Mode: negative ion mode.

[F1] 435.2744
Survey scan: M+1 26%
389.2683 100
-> Composition C25H39O6-; not identified further. tR 5.2 min. Collision energy 30.
Peaks:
  389.2683 = C24H37O4- (CH2O2 lost)

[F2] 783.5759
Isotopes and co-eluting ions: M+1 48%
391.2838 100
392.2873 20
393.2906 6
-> Composition C48H79O8-; not identified further. tR 5.2 min. Collision energy 30.
Peaks:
  391.2838 = C24H39O4-

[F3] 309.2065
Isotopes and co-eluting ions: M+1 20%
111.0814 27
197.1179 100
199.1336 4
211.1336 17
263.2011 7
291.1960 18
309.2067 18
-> Composition C18H29O4-; not identified further. May be an in-source fragment. tR 5.2 min. Collision energy 30.
Peaks:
  111.0814 = C7H11O-
  197.1179 = C11H17O3-
  199.1336 = C11H19O3-
  211.1336 = C12H19O3- (C6H10O lost)
  263.2011 = C17H27O2- (CH2O2 lost)
  291.1960 = C18H27O3- (H2O lost)
  309.2067 = C18H29O4- (precursor)

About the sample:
Source: Mus musculus
Mass spectrometer: Thermo Orbitrap Exploris 120
This injection: treatment: sodium fluoride (gavage); strain: C57BL/6J; material: ileal contents; dose: 24 mg/kg; extract: 80% methanol-water; time: 8 weeks
Data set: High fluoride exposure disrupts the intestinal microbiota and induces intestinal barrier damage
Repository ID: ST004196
